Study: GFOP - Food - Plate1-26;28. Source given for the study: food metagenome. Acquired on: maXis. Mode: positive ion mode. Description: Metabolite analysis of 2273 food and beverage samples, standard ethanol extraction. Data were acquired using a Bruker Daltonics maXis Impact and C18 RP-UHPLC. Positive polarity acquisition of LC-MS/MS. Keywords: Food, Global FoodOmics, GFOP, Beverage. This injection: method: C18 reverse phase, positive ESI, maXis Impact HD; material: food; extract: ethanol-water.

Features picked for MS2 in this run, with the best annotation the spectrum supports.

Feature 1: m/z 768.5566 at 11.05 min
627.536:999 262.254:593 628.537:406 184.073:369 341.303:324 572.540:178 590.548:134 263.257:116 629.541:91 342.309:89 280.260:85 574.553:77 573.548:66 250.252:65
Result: The ion is C43H79NO8P+. Confidence 0.98.
Peak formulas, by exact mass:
- 184.073: C5H15NO4P+
- 262.254: C18H32N+
- 572.540: C38H70NO2+
- 627.536: C41H71O4+

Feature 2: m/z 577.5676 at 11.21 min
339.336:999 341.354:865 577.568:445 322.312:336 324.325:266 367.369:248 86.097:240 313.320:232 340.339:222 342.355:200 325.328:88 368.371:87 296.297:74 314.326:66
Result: No annotation.

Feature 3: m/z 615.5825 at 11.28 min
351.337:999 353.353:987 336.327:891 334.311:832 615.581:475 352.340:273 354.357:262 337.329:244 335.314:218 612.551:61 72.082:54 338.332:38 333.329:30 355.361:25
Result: Ion C40H75N2O2+, likely [M+H]+ of C40H74N2O2; structure open. Class: Fatty Acyls. Confidence 0.96.
Peak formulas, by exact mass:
- 334.311: C22H40NO+
- 336.327: C22H42NO+
- 351.337: C22H43N2O+
- 353.353: C22H45N2O+
- 615.581: C40H75N2O2+ precursor
Possible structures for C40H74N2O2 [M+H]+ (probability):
- 18% CCCCCC=CCC=CCCCCCCCC(=O)NCCCCNC(=O)CCCCCCCC=CCCCCCCCC (in silico)
- 5% CCCCCC=CCC=CCCCCCCCC(=O)NCC(C)CNC(=O)CCCCCCCC=CCCCCCCCC (in silico)
- 77% something else

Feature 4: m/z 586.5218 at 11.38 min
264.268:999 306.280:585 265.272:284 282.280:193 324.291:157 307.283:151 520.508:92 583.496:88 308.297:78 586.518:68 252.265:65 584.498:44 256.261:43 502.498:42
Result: Ion C38H68NO3+, likely [M+H]+ of C38H67NO3; structure open. Class: Sphingolipids. Confidence 0.93.
Peak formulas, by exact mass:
- 264.268: C18H34N+
- 282.280: C18H36NO+
- 306.280: C20H36NO+
- 324.291: C20H38NO2+
- 502.498: C34H64NO+
- 520.508: C34H66NO2+
- 586.518: C38H68NO3+ precursor

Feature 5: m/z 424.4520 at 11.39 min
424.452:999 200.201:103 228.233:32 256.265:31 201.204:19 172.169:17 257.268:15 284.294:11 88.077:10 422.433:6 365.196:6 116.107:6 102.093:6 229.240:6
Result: Ion C28H58NO+, likely [M+H]+ of C28H57NO; structure open. Class: Fatty Acyls. Confidence 0.96.
Peak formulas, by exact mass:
- 88.077: C4H10NO+
- 116.107: C6H14NO+
- 172.169: C10H22NO+
- 200.201: C12H26NO+
- 228.233: C14H30NO+
- 256.265: C16H34NO+
- 424.452: C28H58NO+ precursor
Possible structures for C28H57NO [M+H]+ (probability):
- 46% N-hexadecyldodecanamide, CCCCCCCCCCCCCCCCNC(=O)CCCCCCCCCCC
- 14% N-dodecylhexadecanamide, CCCCCCCCCCCCCCCC(=O)NCCCCCCCCCCCC
- 7% N-octadecyldecanamide, CCCCCCCCCCCCCCCCCCNC(=O)CCCCCCCCC
- 4% N-octylicosanamide, CCCCCCCCCCCCCCCCCCCC(=O)NCCCCCCCC
- 3% N-tetradecyltetradecanamide, CCCCCCCCCCCCCCNC(=O)CCCCCCCCCCCCC
- 26% something else

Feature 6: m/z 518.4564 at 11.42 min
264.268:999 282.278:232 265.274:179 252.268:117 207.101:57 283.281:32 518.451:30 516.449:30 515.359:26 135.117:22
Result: The ion is C33H60NO3+. Confidence 0.92.
Peak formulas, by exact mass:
- 264.268: C18H34N+
Possible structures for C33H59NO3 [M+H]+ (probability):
- 11% CCCCCCCCCCCCCC=CC(O)C(CO)NC(=O)C=C(C)CCC=C(C)CCC=C(C)C
- 89% something else

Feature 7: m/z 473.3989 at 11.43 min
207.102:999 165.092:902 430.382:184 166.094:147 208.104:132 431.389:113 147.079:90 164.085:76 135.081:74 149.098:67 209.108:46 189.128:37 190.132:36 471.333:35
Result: [M+H]+ of C31H52O3: alpha-TOCHOPHERYL ACETATE, CC(=O)Oc1c(C)c(C)c2c(c1C)CCC(C)(CCCC(C)CCCC(C)CCCC(C)C)O2, or an isomer much like it. Class: Prenol lipids. Confidence 0.99.
Peak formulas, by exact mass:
- 135.081: C9H11O+
- 165.092: C10H13O2+
- 207.102: C12H15O3+
- 430.382: C29H50O2+•
- 431.389: C29H51O2+
Possible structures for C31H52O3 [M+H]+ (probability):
- 40% alpha-TOCHOPHERYL ACETATE, CC(=O)Oc1c(C)c(C)c2c(c1C)CCC(C)(CCCC(C)CCCC(C)CCCC(C)C)O2
- 13% Cc1c(C)c2c(c(C)c1OCC=O)CCC(C)(CCCC(C)CCCC(C)CCCC(C)C)O2
- 9% CCC1COc2c(C)c(C)c(OC(C)=O)c(C)c2C1CCC(C)CCCC(C)CCCC(C)C
- 6% CC(=O)Oc1c(C)c(C)c2c(c1C)CC(C)(C)C(CCC(C)CCCC(C)CCCC(C)C)O2
- 32% something else

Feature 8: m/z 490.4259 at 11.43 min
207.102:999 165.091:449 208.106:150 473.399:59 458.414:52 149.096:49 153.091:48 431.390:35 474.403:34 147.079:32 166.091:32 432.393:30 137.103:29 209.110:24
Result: Tentative: alpha-TOCHOPHERYL ACETATE (C31H52O3, [M+NH4]+), CC(=O)Oc1c(C)c(C)c2c(c1C)CCC(C)(CCCC(C)CCCC(C)CCCC(C)C)O2, or a close isomer. Chain, branch and double-bond positions are not determined. Belongs to Lipids and lipid-like molecules > Prenol lipids.
Peak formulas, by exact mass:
- 149.096: C10H13O+
- 153.091: C9H13O2+
- 165.091: C10H13O2+
- 207.102: C12H15O3+
- 431.390: C29H51O2+
